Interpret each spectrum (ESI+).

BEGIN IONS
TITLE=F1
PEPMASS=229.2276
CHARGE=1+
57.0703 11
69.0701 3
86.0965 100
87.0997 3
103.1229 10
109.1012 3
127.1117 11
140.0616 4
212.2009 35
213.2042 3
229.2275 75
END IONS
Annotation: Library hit: CCCCCCCC(=O)NCCCCCN; C13H28N2O; [M+H]+. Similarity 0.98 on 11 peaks. Elutes at 3.6 min.
Peak formulas, by exact mass: 229.2275 = C13H29N2O+ precursor; 212.2009 = C13H26NO+ (NH3 lost); 127.1117 = C8H15O+ from *C(=O)CCCCCCC; 109.1012 = C8H13+ (C5H16N2O lost); 103.1229 = C5H15N2+ from *NCCCCCN; 86.0965 = C5H12N+ from *CCCCCN; 69.0701 = C5H9+ (C8H20N2O lost); 57.0703 = C4H9+ from *CCCC

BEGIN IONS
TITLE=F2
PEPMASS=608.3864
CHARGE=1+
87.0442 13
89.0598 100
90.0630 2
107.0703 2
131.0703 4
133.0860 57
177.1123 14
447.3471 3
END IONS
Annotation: [M+NH4]+ of C26H54O14. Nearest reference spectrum HO-PEG13-OH, OCCOCCOCCOCCOCCOCCOCCOCCOCCOCCOCCOCCOCCO; the fit is partial, so an isomer is as likely. Elutes at 2.9 min.
Peak formulas, by exact mass: 177.1123 = C8H17O4+; 89.0598 = C4H9O2+; 87.0442 = C4H7O2+

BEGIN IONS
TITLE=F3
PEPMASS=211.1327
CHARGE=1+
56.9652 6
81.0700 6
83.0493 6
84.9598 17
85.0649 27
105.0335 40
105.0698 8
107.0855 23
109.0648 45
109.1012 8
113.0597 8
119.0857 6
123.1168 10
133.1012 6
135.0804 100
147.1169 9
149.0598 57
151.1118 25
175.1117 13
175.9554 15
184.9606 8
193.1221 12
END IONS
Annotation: Composition C12H19O3+; not identified further. Elutes at 3.6 min.
Peak formulas, by exact mass: 193.1221 = C12H17O2+ (H2O lost); 175.1117 = C12H15O+ (2 H2O lost); 151.1118 = C10H15O+ (C2H4O2 lost); 149.0598 = C9H9O2+ (C3H10O lost); 147.1169 = C11H15+ (CH2O2 + H2O lost); 135.0804 = C9H11O+ (C3H8O2 lost); 123.1168 = C9H15+ (C3H4O3 lost); 119.0857 = C9H11+ (C3H8O3 lost); 113.0597 = C6H9O2+ (C6H10O lost); 109.1012 = C8H13+ (C4H6O3 lost); 109.0648 = C7H9O+ (C5H10O2 lost); 107.0855 = C8H11+ (C4H8O3 lost); 105.0698 = C8H9+ (C4H10O3 lost); 105.0335 = C7H5O+ (C5H14O2 lost); 85.0649 = C5H9O+ (C7H10O2 lost); 83.0493 = C5H7O+ (C7H12O2 lost); 81.0700 = C6H9+ (C6H10O3 lost)

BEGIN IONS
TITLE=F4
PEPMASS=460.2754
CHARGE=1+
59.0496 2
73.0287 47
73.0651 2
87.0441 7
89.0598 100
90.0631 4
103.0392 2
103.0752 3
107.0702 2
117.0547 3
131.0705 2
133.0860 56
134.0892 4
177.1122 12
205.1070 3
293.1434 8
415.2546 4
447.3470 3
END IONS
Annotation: Ion C19H42NO11+, likely [M+NH4]+ of C19H38O11; structure open. Likely class: Carboxylic acids and derivatives. Elutes at 2.9 min.
Peak formulas, by exact mass: 415.2546 = C18H39O10+ (CH3NO lost); 177.1122 = C8H17O4+; 89.0598 = C4H9O2+; 87.0441 = C4H7O2+; 73.0287 = C3H5O2+
Candidates for C19H38O11 [M+NH4]+, with the chance of each: O=COCCOCCOCCOCCOCCOCCOCCOCCOCCO (in silico): 21%; other: 79%

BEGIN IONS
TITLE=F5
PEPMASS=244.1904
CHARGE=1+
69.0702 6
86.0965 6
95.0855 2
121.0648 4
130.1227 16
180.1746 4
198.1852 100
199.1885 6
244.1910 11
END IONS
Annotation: Ion C13H26NO3+, likely [M+H]+ of C13H25NO3; structure open. Likely class: Carboxylic acids and derivatives. Elutes at 3.2 min.
Peak formulas, by exact mass: 244.1910 = C13H26NO3+ precursor; 198.1852 = C12H24NO+ (CH2O2 lost); 180.1746 = C12H22N+ (CH2O2 + H2O lost); 130.1227 = C7H16NO+ (C6H10O2 lost); 121.0648 = C8H9O+ (C5H17NO2 lost); 86.0965 = C5H12N+ (C8H14O3 lost); 69.0702 = C5H9+ (C8H17NO3 lost)

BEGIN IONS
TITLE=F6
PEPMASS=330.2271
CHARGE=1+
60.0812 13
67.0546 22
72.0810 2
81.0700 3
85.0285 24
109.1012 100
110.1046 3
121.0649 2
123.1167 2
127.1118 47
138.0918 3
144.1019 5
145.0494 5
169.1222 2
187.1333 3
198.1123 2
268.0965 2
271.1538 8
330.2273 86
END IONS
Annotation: Ion C17H32NO5+, likely [M+H]+ of C17H31NO5; structure open. Elutes at 3.6 min.
Peak formulas, by exact mass: 330.2273 = C17H32NO5+ precursor; 271.1538 = C14H23O5+ (C3H9N lost); 145.0494 = C6H9O4+ (C11H23NO lost); 144.1019 = C7H14NO2+ (C10H18O3 lost); 127.1118 = C8H15O+; 109.1012 = C8H13+; 85.0285 = C4H5O2+; 67.0546 = C5H7+; 60.0812 = C3H10N+

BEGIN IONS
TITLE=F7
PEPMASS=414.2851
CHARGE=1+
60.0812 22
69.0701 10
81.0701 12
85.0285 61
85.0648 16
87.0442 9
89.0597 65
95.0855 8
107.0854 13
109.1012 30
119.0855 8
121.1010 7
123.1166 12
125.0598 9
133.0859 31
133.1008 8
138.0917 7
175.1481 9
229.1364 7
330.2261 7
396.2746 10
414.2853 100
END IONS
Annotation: acylcarnitine; CAR 15:2;O2; C22H39NO6; [M+H]+. Elutes at 3.5 min.
Peak formulas, by exact mass: 414.2853 = C22H40NO6+ precursor; 396.2746 = C22H38NO5+ (H2O lost); 175.1481 = C13H19+; 138.0917 = C8H12NO+; 125.0598 = C7H9O2+; 123.1166 = C9H15+; 121.1010 = C9H13+; 119.0855 = C9H11+; 109.1012 = C8H13+; 107.0854 = C8H11+; 95.0855 = C7H11+; 87.0442 = C4H7O2+; 85.0648 = C5H9O+; 85.0285 = C4H5O2+; 81.0701 = C6H9+; 69.0701 = C5H9+; 60.0812 = C3H10N+

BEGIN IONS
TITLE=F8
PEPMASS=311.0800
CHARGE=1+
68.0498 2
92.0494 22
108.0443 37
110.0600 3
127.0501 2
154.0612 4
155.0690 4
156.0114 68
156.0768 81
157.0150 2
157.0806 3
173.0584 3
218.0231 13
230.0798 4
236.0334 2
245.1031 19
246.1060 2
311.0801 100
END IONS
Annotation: [M+H]+, C12H14N4O4S, COc1cc(NS(=O)(=O)c2ccc(N)cc2)nc(OC)n1, Sulfadimethoxine [level 2] Ambiguous: Sulfadoxine (COc1ncnc(NS(=O)(=O)c2ccc(N)cc2)c1OC) fits too. Belongs to Benzene and substituted derivatives. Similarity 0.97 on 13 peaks. Elutes at 3.6 min.
Peak formulas, by exact mass: 311.0801 = C12H15N4O4S+ precursor; 245.1031 = C12H13N4O2+ (H2O2S lost); 218.0231 = C6H8N3O4S+ (C6H7N lost); 156.0768 = C6H10N3O2+ (C6H5NO2S lost); 156.0114 = C6H6NO2S+ (C6H9N3O2 lost); 154.0612 = C6H8N3O2+ (C6H7NO2S lost); 127.0501 = C5H7N2O2+ (C7H8N2O2S lost); 110.0600 = C6H8NO+; 108.0443 = C6H6NO+; 92.0494 = C6H6N+

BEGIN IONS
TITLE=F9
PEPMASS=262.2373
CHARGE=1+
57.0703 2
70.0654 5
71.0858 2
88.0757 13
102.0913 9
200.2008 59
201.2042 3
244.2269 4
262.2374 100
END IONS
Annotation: Composition C14H32NO3+; not identified further. Elutes at 3.6 min.
Peak formulas, by exact mass: 262.2374 = C14H32NO3+ precursor; 244.2269 = C14H30NO2+ (H2O lost); 200.2008 = C12H26NO+ (C2H6O2 lost); 102.0913 = C5H12NO+ (C9H20O2 lost); 88.0757 = C4H10NO+ (C10H22O2 lost); 70.0654 = C4H8N+ (C10H24O3 lost)

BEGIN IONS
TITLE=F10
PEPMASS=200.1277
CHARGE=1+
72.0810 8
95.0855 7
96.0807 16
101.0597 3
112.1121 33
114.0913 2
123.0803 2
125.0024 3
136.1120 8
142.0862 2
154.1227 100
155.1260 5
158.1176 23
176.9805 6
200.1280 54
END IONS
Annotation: Ion C10H18NO3+, likely [M+H]+ of C10H17NO3; structure open. Likely class: Carboxylic acids and derivatives. Elutes at 3.3 min.
Peak formulas, by exact mass: 200.1280 = C10H18NO3+ precursor; 158.1176 = C8H16NO2+ (C2H2O lost); 154.1227 = C9H16NO+ (CH2O2 lost); 136.1120 = C9H14N+ (CH2O2 + H2O lost); 112.1121 = C7H14N+ (C3H4O3 lost); 96.0807 = C6H10N+ (C4H8O3 lost); 95.0855 = C7H11+ (C3H7NO3 lost); 72.0810 = C4H10N+ (C6H8O3 lost)
Candidates for C10H17NO3 [M+H]+, with the chance of each: 3-methyl-2-[[(Z)-4-oxopent-2-en-2-yl]amino]butanoic acid, CC(=O)C=C(C)NC(C(=O)O)C(C)C: 45%; other: 55%

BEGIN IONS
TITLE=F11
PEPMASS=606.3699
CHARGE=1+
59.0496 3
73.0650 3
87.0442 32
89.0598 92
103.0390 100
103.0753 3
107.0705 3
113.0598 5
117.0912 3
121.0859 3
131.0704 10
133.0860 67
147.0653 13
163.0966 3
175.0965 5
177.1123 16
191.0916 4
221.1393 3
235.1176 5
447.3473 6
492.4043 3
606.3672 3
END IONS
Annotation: Ion C26H56NO14+, likely [M+NH4]+ of C26H52O14; structure open. Elutes at 3.0 min.
Peak formulas, by exact mass: 606.3672 = C26H56NO14+ precursor; 235.1176 = C10H19O6+; 191.0916 = C8H15O5+; 177.1123 = C8H17O4+; 175.0965 = C8H15O4+; 147.0653 = C6H11O4+; 131.0704 = C6H11O3+; 113.0598 = C6H9O2+; 103.0390 = C4H7O3+; 89.0598 = C4H9O2+; 87.0442 = C4H7O2+
Candidates for C26H52O14 [M+NH4]+, with the chance of each: CCOC(=O)COCCOCCOCCOCCOCCOCCOCCOCCOCCOCCOCCO (in silico): 11%; COC(=O)CCOCCOCCOCCOCCOCCOCCOCCOCCOCCOCCOCCO: 6%; other: 83%

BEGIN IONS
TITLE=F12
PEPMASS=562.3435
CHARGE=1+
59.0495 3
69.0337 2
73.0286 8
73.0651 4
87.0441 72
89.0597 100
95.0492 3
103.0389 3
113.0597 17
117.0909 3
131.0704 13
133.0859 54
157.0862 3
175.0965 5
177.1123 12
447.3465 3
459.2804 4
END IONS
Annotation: Ion C24H52NO13+, likely [M+NH4]+ of C24H48O13; structure open. Elutes at 3.2 min.
Peak formulas, by exact mass: 459.2804 = C20H43O11+ (C4H9NO2 lost); 177.1123 = C8H17O4+; 175.0965 = C8H15O4+; 131.0704 = C6H11O3+; 113.0597 = C6H9O2+; 89.0597 = C4H9O2+; 87.0441 = C4H7O2+; 73.0651 = C4H9O+; 73.0286 = C3H5O2+
Candidates for C24H48O13 [M+NH4]+, with the chance of each: COC(=O)CCOCCOCCOCCOCCOCCOCCOCCOCCOCCOCCO: 40%; O=C(O)CCCOCCOCCOCCOCCOCCOCCOCCOCCOCCOCCO (in silico): 4%; other: 56%

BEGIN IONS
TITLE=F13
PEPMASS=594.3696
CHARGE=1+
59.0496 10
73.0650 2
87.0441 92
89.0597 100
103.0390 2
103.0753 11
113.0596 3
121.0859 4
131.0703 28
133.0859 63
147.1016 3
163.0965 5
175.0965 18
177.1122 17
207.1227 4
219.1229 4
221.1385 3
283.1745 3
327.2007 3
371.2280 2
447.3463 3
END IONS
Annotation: Ion C25H56NO14+, likely [M+NH4]+ of C25H52O14; structure open. Elutes at 3.0 min.
Peak formulas, by exact mass: 219.1229 = C10H19O5+; 207.1227 = C9H19O5+; 177.1122 = C8H17O4+; 175.0965 = C8H15O4+; 163.0965 = C7H15O4+; 131.0703 = C6H11O3+; 121.0859 = C5H13O3+; 103.0753 = C5H11O2+; 89.0597 = C4H9O2+; 87.0441 = C4H7O2+; 59.0496 = C3H7O+

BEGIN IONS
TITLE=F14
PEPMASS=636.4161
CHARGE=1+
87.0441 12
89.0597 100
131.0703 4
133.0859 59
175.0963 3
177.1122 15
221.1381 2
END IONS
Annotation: Ion C28H62NO14+, likely [M+NH4]+ of C28H58O14; structure open. Likely class: Organooxygen compounds. Elutes at 3.0 min.
Peak formulas, by exact mass: 177.1122 = C8H17O4+; 89.0597 = C4H9O2+; 87.0441 = C4H7O2+
Candidates for C28H58O14 [M+NH4]+, with the chance of each: CCOCCOCCOCCOCCOCCOCCOCCOCCOCCOCCOCCOCCOCCO: 19%; OCCOCCOCCOCCOCCOCCOCCCCOCCOCCOCCOCCOCCOCCO (in silico): 13%; other: 68%

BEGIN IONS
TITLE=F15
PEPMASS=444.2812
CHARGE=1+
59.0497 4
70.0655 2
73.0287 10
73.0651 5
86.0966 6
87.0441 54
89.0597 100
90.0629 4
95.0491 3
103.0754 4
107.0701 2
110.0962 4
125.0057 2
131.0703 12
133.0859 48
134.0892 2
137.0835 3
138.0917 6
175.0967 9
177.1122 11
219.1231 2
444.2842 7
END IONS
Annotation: Ion C19H42NO10+, likely [M+NH4]+ of C19H38O10; structure open. Elutes at 3.1 min.
Peak formulas, by exact mass: 444.2842 = C19H42NO10+ precursor; 177.1122 = C8H17O4+; 175.0967 = C8H15O4+; 131.0703 = C6H11O3+; 89.0597 = C4H9O2+; 87.0441 = C4H7O2+; 73.0651 = C4H9O+; 73.0287 = C3H5O2+; 59.0497 = C3H7O+
Candidates for C19H38O10 [M+NH4]+, with the chance of each: COCCOCCOCCOCCOCCOCCOCCOCCC(=O)OC: 14%; OCCOCCOCCOCCOCCOCCOCCOCCOCC1CO1: 5%; other: 81%

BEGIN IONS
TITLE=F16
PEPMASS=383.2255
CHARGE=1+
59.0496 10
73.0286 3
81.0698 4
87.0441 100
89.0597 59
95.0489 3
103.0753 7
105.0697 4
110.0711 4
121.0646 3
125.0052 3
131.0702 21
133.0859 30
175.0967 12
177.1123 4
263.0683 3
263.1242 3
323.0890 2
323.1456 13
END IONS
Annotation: Ion C17H35O9+, likely [M+H]+ of C17H34O9; structure open. Elutes at 3.4 min.
Peak formulas, by exact mass: 175.0967 = C8H15O4+; 131.0702 = C6H11O3+; 103.0753 = C5H11O2+; 89.0597 = C4H9O2+; 87.0441 = C4H7O2+; 59.0496 = C3H7O+
Candidates for C17H34O9 [M+H]+, with the chance of each: COCCOCCOCCOCCOCCOCCOCCC(=O)OC: 13%; 2-methoxy-1,4,7,10,13,16,19,22-octaoxacyclotetracosane, COC1COCCOCCOCCOCCOCCOCCOCCO1: 6%; other: 81%

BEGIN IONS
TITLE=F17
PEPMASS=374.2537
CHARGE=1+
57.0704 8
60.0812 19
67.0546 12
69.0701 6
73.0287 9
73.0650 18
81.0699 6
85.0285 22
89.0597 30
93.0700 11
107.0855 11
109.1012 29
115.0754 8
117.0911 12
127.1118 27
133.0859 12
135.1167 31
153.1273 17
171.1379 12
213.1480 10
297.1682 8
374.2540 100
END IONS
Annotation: [M+H]+ of CAR 12:1;O2, C19H35NO6 (rule-based lipid annotation). Only the carbons, unsaturation and extra oxygens of the chain are known. Elutes at 3.6 min.
Peak formulas, by exact mass: 374.2540 = C19H36NO6+ precursor; 213.1480 = C12H21O3+ (C7H15NO3 lost); 171.1379 = C10H19O2+; 153.1273 = C10H17O+; 135.1167 = C10H15+; 127.1118 = C8H15O+; 117.0911 = C6H13O2+; 115.0754 = C6H11O2+; 109.1012 = C8H13+; 107.0855 = C8H11+; 93.0700 = C7H9+; 89.0597 = C4H9O2+; 85.0285 = C4H5O2+; 81.0699 = C6H9+; 73.0650 = C4H9O+; 73.0287 = C3H5O2+; 69.0701 = C5H9+; 67.0546 = C5H7+; 60.0812 = C3H10N+; 57.0704 = C4H9+

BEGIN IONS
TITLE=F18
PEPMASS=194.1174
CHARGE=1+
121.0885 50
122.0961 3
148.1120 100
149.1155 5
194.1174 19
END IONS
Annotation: Ion C11H16NO2+, likely [M+H]+ of C11H15NO2; structure open. Elutes at 3.4 min.
Peak formulas, by exact mass: 194.1174 = C11H16NO2+ precursor; 148.1120 = C10H14N+ (CH2O2 lost); 121.0885 = C8H11N+•
Candidates for C11H15NO2 [M+H]+, with the chance of each: 2-(3,5-dimethylanilino)propanoic acid, Cc1cc(C)cc(NC(C)C(=O)O)c1: 20%; 2-(4-ethylanilino)propanoic acid, CCc1ccc(NC(C)C(=O)O)cc1: 4%; 2-(2,6-dimethylanilino)propanoic acid, Cc1cccc(C)c1NC(C)C(=O)O: 4%; other: 72%

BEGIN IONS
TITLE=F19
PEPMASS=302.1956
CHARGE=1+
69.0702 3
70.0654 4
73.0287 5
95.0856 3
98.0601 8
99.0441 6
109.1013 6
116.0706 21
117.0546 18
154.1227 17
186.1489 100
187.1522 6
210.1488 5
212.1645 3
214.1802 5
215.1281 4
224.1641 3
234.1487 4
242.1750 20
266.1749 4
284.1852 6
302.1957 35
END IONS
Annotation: Ion C15H28NO5+, likely [M+H]+ of C15H27NO5; structure open. Elutes at 3.7 min.
Peak formulas, by exact mass: 302.1957 = C15H28NO5+ precursor; 284.1852 = C15H26NO4+ (H2O lost); 266.1749 = C15H24NO3+ (2 H2O lost); 242.1750 = C13H24NO3+ (C2H4O2 lost); 234.1487 = C14H20NO2+ (CH8O3 lost); 214.1802 = C12H24NO2+ (C3H4O3 lost); 210.1488 = C12H20NO2+ (C3H8O3 lost); 186.1489 = C10H20NO2+ (C5H8O3 lost); 154.1227 = C9H16NO+ (C6H12O4 lost); 117.0546 = C5H9O3+ (C10H19NO2 lost); 116.0706 = C5H10NO2+ (C10H18O3 lost); 109.1013 = C8H13+ (C7H15NO5 lost); 99.0441 = C5H7O2+; 98.0601 = C5H8NO+; 73.0287 = C3H5O2+; 70.0654 = C4H8N+

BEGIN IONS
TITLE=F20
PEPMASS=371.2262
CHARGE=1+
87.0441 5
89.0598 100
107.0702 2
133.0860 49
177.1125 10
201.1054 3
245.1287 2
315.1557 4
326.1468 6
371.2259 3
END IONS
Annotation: [M+H]+ of C16H34O9: Octaethylene glycol, OCCOCCOCCOCCOCCOCCOCCOCCO. Likely class: Organooxygen compounds. Elutes at 3.0 min.
Peak formulas, by exact mass: 371.2259 = C16H35O9+ precursor; 177.1125 = C8H17O4+ from *CCOCCOCCOCCO; 89.0598 = C4H9O2+ from *CCOCCO; 87.0441 = C4H7O2+
Candidates for C16H34O9 [M+H]+, with the chance of each: Octaethylene glycol, OCCOCCOCCOCCOCCOCCOCCOCCO: 91%; other: 9%

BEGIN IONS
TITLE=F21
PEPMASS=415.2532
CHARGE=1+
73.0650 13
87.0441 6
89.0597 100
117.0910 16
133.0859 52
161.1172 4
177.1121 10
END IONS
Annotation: Level 3: C18H38O10 | [M+H]+ | Nonaethylene glycol or isomer | C(COCCOCCOCCOCCOCCO)OCCOCCOCCO. Elutes at 3.0 min.
Peak formulas, by exact mass: 177.1121 = C8H17O4+; 161.1172 = C8H17O3+; 89.0597 = C4H9O2+; 87.0441 = C4H7O2+

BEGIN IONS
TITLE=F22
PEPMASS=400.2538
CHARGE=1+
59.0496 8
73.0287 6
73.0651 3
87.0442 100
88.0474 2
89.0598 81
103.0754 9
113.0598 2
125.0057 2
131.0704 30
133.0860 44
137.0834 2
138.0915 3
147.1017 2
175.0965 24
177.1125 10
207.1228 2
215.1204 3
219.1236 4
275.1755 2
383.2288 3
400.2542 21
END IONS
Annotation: Ion C17H38NO9+, likely [M+NH4]+ of C17H34O9; structure open. Elutes at 2.9 min.
Peak formulas, by exact mass: 400.2542 = C17H38NO9+ precursor; 219.1236 = C10H19O5+ (C7H19NO4 lost); 177.1125 = C8H17O4+; 175.0965 = C8H15O4+; 131.0704 = C6H11O3+; 103.0754 = C5H11O2+; 89.0598 = C4H9O2+; 87.0442 = C4H7O2+; 73.0287 = C3H5O2+; 59.0496 = C3H7O+
Candidates for C17H34O9 [M+NH4]+, with the chance of each: COCCOCCOCCOCCOCCOCCOCCC(=O)OC: 30%; other: 70%

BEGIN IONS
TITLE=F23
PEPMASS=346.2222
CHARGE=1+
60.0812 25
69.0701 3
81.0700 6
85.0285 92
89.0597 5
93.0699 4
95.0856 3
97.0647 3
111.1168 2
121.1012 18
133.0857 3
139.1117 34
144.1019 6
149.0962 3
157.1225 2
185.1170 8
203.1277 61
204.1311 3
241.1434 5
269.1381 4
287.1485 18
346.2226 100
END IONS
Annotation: acylcarnitine; CAR 10:1;O2; C17H31NO6; [M+H]+. Elutes at 3.2 min.
Peak formulas, by exact mass: 346.2226 = C17H32NO6+ precursor; 287.1485 = C14H23O6+ (C3H9N lost); 269.1381 = C14H21O5+ (C3H11NO lost); 241.1434 = C13H21O4+ (C4H11NO2 lost); 203.1277 = C10H19O4+ (C7H13NO2 lost); 185.1170 = C10H17O3+ (C7H15NO3 lost); 144.1019 = C7H14NO2+; 139.1117 = C9H15O+; 121.1012 = C9H13+; 93.0699 = C7H9+; 89.0597 = C4H9O2+; 85.0285 = C4H5O2+; 81.0700 = C6H9+; 60.0812 = C3H10N+

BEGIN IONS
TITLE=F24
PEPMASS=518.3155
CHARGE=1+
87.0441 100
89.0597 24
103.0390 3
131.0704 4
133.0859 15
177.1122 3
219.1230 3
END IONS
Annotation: Ion C22H48NO12+, likely [M+NH4]+ of C22H44O12; structure open. Likely class: Carboxylic acids and derivatives. Elutes at 3.2 min.
Peak formulas, by exact mass: 131.0704 = C6H11O3+; 89.0597 = C4H9O2+; 87.0441 = C4H7O2+
Candidates for C22H44O12 [M+NH4]+, with the chance of each: CC(=O)OCCOCCOCCOCCOCCOCCOCCOCCOCCOCCO (in silico): 21%; COC(=O)CCOCCOCCOCCOCCOCCOCCOCCOCCOCCO: 3%; other: 76%

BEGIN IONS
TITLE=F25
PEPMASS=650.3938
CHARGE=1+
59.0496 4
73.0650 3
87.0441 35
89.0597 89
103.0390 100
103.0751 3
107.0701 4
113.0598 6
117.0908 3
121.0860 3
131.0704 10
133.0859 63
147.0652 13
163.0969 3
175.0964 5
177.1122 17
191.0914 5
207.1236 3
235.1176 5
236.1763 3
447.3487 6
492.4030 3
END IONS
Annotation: Ion C28H60NO15+, likely [M+NH4]+ of C28H56O15; structure open. Likely class: Carboxylic acids and derivatives. Elutes at 3.1 min.
Peak formulas, by exact mass: 235.1176 = C10H19O6+; 191.0914 = C8H15O5+; 177.1122 = C8H17O4+; 175.0964 = C8H15O4+; 147.0652 = C6H11O4+; 131.0704 = C6H11O3+; 113.0598 = C6H9O2+; 107.0701 = C4H11O3+; 103.0390 = C4H7O3+; 89.0597 = C4H9O2+; 87.0441 = C4H7O2+
Candidates for C28H56O15 [M+NH4]+, with the chance of each: CCOC(=O)COCCOCCOCCOCCOCCOCCOCCOCCOCCOCCOCCOCCO (in silico): 6%; COC(=O)CCOCCOCCOCCOCCOCCOCCOCCOCCOCCOCCOCCOCCO: 4%; other: 90%

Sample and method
Species: Homo sapiens
Mass spectrometer: Q Exactive
Study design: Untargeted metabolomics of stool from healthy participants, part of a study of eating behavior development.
Method: C18 RP-UHPLC, Q Exactive, positive mode
Clinical group: healthy
Material: stool
Extract: ethanol-water (9:1)
Project: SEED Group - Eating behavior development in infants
Tags: Metabolomics
Repository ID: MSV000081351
